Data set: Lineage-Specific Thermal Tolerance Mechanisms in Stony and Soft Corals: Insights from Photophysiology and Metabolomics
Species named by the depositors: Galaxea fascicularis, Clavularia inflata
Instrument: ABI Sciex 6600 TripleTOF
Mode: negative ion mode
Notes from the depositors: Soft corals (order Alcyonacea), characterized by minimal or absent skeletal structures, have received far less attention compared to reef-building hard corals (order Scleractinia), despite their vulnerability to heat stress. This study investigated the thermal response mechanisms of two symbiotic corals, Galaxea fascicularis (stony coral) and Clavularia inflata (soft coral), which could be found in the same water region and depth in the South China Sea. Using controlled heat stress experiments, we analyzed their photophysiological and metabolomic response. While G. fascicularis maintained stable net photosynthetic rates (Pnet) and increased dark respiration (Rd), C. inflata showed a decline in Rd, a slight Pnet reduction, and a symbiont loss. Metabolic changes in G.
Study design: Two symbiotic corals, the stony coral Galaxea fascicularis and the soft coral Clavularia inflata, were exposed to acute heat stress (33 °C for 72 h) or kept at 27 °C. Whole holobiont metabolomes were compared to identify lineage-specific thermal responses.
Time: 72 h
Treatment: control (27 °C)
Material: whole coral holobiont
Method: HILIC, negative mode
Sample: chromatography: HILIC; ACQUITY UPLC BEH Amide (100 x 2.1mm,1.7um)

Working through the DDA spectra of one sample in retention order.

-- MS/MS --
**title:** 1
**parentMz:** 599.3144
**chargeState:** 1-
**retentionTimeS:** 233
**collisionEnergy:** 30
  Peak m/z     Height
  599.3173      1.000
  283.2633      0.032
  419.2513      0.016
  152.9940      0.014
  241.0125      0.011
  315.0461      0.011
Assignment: Level 3: LPI 18:0 | C27H53O12P | [M-H]-.
Assigned peaks: m/z 152.9940 C3H6O5P- | m/z 283.2633 C18H35O2- | m/z 419.2513 C21H40O6P- | m/z 599.3173 C27H52O12P- precursor

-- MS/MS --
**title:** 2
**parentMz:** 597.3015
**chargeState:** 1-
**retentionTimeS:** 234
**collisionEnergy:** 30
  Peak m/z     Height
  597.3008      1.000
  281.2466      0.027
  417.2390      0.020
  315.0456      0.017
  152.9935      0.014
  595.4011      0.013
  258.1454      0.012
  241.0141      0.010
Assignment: LPI 18:1, C27H51O12P, [M-H]-; lysophosphatidylinositol by its class-specific fragments. Double-bond position and branching are not determined.
Assigned peaks: m/z 281.2466 C18H33O2- | m/z 417.2390 C21H38O6P- | m/z 597.3008 C27H50O12P- precursor

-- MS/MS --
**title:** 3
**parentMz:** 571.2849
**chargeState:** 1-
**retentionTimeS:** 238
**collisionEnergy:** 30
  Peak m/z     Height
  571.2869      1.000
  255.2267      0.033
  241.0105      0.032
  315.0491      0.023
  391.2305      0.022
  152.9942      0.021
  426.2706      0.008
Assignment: The ion is C25H48O12P-. Class: Glycerophospholipids. Estimated probability 1.00.
Assigned peaks: m/z 152.9942 C3H6O5P- | m/z 241.0105 C6H10O8P- | m/z 315.0491 C9H16O10P- | m/z 391.2305 C19H35O8- | m/z 571.2869 C25H48O12P- precursor

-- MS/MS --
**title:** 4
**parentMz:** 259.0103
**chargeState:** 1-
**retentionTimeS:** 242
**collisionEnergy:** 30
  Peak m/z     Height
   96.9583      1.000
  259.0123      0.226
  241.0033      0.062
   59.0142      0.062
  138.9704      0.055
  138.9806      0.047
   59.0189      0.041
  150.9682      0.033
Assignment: Ion C6H11O9S-, likely [M-H]- of C6H12O9S; structure open. Estimated probability 0.97.
Structure candidates for C6H12O9S [M-H]-, most likely first: galactose 6-sulfate, O=S(=O)(O)OCC1OC(O)C(O)C(O)C1O, p=0.43 | glucose 6-sulfate, O=CC(O)C(O)C(O)C(O)COS(=O)(=O)O, p=0.13 | 4-(Hydrogen sulfate)-galactopyranose, O=S(=O)(O)OC1C(CO)OC(O)C(O)C1O, p=0.07 | 3-O-sulfo-galactopyranose, O=S(=O)(O)OC1C(O)C(O)OC(CO)C1O, p=0.05 | O=S(=O)(O)OCC1OC(O)(CO)C(O)C1O, p=0.05 | none of these, p=0.27
Assigned peaks: m/z 59.0142 C2H3O2- | m/z 96.9583 HO4S- | m/z 138.9704 C2H3O5S- | m/z 241.0033 C6H9O8S- (loss of H2O) | m/z 259.0123 C6H11O9S- precursor

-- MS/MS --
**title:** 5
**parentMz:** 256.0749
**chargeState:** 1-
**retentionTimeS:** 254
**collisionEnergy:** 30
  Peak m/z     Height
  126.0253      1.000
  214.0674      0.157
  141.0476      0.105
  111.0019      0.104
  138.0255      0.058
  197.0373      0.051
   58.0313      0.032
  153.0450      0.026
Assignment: Level 4: C10H15N3O3S | [M-H]-.
Assigned peaks: m/z 111.0019 C4H3N2S- | m/z 141.0476 C6H9N2S- | m/z 197.0373 C8H9N2O2S- (loss of C2H5NO)

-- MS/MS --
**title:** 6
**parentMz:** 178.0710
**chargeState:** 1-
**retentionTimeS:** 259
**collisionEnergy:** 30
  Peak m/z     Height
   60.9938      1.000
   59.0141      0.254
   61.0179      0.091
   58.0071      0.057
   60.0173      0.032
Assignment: The ion is C6H12NO5-. Estimated probability 0.99.
Assigned peaks: m/z 59.0141 C2H3O2- | m/z 60.9938 CHO3-

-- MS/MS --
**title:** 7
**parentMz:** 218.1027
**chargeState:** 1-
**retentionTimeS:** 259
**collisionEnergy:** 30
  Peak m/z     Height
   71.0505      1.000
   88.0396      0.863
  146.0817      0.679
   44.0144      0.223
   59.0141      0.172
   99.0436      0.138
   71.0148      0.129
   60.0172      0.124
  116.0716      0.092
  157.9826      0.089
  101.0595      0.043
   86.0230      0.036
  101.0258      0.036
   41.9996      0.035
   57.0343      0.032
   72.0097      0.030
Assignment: [M-H]-, C9H17NO5, CC(C)(CO)C(O)C(=O)NCCC(=O)O, pantothenic acid [level 2]. (Organic oxygen compounds / Organooxygen compounds).
Assigned peaks: m/z 41.9996 CNO- cyanate | m/z 44.0144 CH2NO- | m/z 59.0141 C2H3O2- acetate or sugar cross-ring ion | m/z 71.0148 C3H3O2- | m/z 71.0505 C4H7O- from *C(C)(C)CO | m/z 72.0097 C2H2NO2- | m/z 88.0396 C3H6NO2- | m/z 99.0436 C5H7O2- | m/z 116.0716 C5H10NO2- | m/z 146.0817 C6H12NO3- from *NC(=O)C(O)C(C)(C)CO

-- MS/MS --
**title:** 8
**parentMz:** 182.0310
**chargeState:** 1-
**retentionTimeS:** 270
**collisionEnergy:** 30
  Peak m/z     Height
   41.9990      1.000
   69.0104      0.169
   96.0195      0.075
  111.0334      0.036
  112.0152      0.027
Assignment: Ion C5H4N5O3-, likely [M-H]- of C5H5N5O3; structure open. Estimated probability 0.99.
Structure candidates for C5H5N5O3 [M-H]-, most likely first: Spiroiminodihydantoin, NC1=NC2(NC(=O)NC2=O)C(=O)N1, p=0.23 | 5-amino-3,7-dihydropurine-2,6,8-trione, NC12NC(=O)N=C1NC(=O)NC2=O, p=0.12 | 2-amino-4-hydroxy-1,9-dihydropurine-6,8-dione, NC1=NC2(O)NC(=O)N=C2C(=O)N1, p=0.05 | none of these, p=0.60
Assigned peaks: m/z 41.9990 CNO- | m/z 69.0104 C2HN2O- | m/z 96.0195 C3H2N3O- (loss of C2H2N2O2)

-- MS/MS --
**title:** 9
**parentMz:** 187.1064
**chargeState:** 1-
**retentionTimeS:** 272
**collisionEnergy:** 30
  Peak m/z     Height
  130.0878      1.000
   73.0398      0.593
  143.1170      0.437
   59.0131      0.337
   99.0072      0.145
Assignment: Ion C8H15N2O3-, likely [M-H]- of C8H16N2O3; structure open. Estimated probability 0.90.
Structure candidates for C8H16N2O3 [M-H]-, most likely first: Gly-Leu, CC(C)CC(NC(=O)CN)C(=O)O, p=0.15 | Gly-Ile, CCC(C)C(NC(=O)CN)C(=O)O, p=0.05 | none of these, p=0.80
Assigned peaks: m/z 59.0131 C2H3O2- | m/z 73.0398 C2H5N2O- | m/z 99.0072 C4H3O3- (loss of C4H12N2) | m/z 130.0878 C6H12NO2- (loss of C2H3NO) | m/z 143.1170 C7H15N2O- (loss of CO2)

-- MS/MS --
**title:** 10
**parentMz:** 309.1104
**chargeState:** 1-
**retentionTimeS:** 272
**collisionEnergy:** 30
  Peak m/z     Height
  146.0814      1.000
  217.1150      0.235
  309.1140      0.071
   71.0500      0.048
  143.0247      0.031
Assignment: Ion C11H21N2O6S-, likely [M-H]- of C11H22N2O6S; structure open. Class: Carboxylic acids and derivatives. Estimated probability 0.99.
Structure candidates for C11H22N2O6S [M-H]-, most likely first: CC(C)(CO)C(O)C(=O)NCCC(=O)NCCS(=O)O (in silico), p=0.23 | none of these, p=0.77
Assigned peaks: m/z 71.0500 C4H7O- | m/z 146.0814 C6H12NO3- | m/z 309.1140 C11H21N2O6S- precursor

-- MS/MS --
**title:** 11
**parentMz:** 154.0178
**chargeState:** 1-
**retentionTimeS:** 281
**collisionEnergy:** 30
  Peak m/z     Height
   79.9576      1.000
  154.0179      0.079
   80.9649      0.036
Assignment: Ion C3H8NO4S-, likely [M-H]- of C3H9NO4S; structure open. Estimated probability 0.96.

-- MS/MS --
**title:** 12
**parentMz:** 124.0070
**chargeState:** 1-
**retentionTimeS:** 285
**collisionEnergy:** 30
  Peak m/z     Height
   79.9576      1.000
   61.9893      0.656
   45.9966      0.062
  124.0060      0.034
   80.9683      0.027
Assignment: The ion is C2H6NO3S-. Estimated probability 0.99.

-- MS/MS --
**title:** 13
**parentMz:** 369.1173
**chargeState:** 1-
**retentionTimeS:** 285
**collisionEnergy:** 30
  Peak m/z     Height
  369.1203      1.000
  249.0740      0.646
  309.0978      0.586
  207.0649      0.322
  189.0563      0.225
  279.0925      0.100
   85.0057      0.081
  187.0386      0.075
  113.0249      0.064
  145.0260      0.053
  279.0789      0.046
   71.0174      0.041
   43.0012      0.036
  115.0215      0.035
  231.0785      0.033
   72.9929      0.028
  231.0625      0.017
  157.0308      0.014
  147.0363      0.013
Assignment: The ion is C17H21O9-. Estimated probability 0.95.
Assigned peaks: m/z 72.9929 C2HO3- | m/z 113.0249 C5H5O3- | m/z 187.0386 C11H7O3- | m/z 189.0563 C11H9O3- | m/z 207.0649 C11H11O4- | m/z 249.0740 C13H13O5- | m/z 309.0978 C15H17O7- (loss of C2H4O2) | m/z 369.1203 C17H21O9- precursor

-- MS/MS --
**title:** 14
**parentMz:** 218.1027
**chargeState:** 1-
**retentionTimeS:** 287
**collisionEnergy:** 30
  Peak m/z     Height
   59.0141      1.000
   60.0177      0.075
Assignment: The ion is C9H16NO5-. Estimated probability 0.98.
Assigned peaks: m/z 59.0141 C2H3O2-

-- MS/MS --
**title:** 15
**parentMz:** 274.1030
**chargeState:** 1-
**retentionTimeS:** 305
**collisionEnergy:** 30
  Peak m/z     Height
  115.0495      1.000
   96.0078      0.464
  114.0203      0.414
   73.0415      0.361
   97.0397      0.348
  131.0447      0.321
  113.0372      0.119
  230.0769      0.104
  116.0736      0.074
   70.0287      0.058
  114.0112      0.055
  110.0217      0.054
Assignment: Ion C10H16N3O6-, likely [M-H]- of C10H17N3O6; structure open. Class: Carboxylic acids and derivatives. Estimated probability 0.97.
Structure candidates for C10H17N3O6 [M-H]-, most likely first: CC(=O)NC(C(=O)NC(CC(N)=O)C(=O)O)C(C)O (in silico), p=0.10 | none of these, p=0.90
Assigned peaks: m/z 70.0287 C3H4NO- | m/z 73.0415 C2H5N2O- | m/z 96.0078 C4H2NO2- | m/z 97.0397 C4H5N2O- | m/z 113.0372 C4H5N2O2- | m/z 114.0203 C4H4NO3- | m/z 115.0495 C4H7N2O2- | m/z 131.0447 C4H7N2O3- | m/z 230.0769 C8H12N3O5- (loss of C2H4O)

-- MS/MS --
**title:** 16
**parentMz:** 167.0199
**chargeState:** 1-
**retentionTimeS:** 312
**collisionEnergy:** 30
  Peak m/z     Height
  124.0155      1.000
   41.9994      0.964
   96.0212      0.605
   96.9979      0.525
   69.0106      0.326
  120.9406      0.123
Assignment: Level 2: Uric acid | C5H4N4O3 | [M-H]- | O=c1[nH]c(=O)c2[nH]c(=O)[nH]c2[nH]1. (Organoheterocyclic compounds > Imidazopyrimidines).
Assigned peaks: m/z 41.9994 CNO- cyanate | m/z 69.0106 C2HN2O- (loss of C3H2N2O2) | m/z 96.0212 C3H2N3O- (loss of C2HNO2) | m/z 124.0155 C4H2N3O2- (loss of HNCO)

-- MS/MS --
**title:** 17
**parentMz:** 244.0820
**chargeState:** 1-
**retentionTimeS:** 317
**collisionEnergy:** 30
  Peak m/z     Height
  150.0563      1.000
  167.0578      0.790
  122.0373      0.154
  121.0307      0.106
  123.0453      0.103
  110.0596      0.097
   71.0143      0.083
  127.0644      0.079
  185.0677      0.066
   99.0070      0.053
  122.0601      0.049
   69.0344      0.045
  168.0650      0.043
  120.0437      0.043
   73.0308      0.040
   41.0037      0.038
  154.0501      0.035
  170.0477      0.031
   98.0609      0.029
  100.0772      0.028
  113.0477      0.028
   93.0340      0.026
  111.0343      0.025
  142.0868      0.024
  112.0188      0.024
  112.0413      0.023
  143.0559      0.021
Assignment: Ion C10H14NO6-, likely [M-H]- of C10H15NO6; structure open. Estimated probability 0.97.
Structure candidates for C10H15NO6 [M-H]-, most likely first: COC1CC2C(=O)NC(CO)(C(=O)O)C2(C)O1, p=0.07 | Mycosporine glycine, COC1=C(NCC(=O)O)CC(O)(CO)CC1=O, p=0.06 | none of these, p=0.87
Assigned peaks: m/z 69.0344 C4H5O- | m/z 71.0143 C3H3O2- | m/z 99.0070 C4H3O3- | m/z 110.0596 C6H8NO- | m/z 120.0437 C7H6NO- | m/z 121.0307 C7H5O2- | m/z 122.0601 C7H8NO- | m/z 123.0453 C7H7O2- | m/z 150.0563 C8H8NO2- (loss of C2H6O4) | m/z 168.0650 C8H10NO3- (loss of C2H4O3)

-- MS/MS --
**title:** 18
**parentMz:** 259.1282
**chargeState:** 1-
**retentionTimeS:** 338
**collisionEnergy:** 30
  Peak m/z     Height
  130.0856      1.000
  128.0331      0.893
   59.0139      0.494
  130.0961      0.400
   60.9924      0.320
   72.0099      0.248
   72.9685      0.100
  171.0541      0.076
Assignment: The ion is C11H19N2O5-. Class: Carboxylic acids and derivatives. Estimated probability 1.00.
Assigned peaks: m/z 59.0139 C2H3O2- | m/z 60.9924 CHO3- | m/z 72.0099 C2H2NO2- | m/z 130.0856 C6H12NO2- | m/z 171.0541 C10H7N2O- (loss of CH12O4)
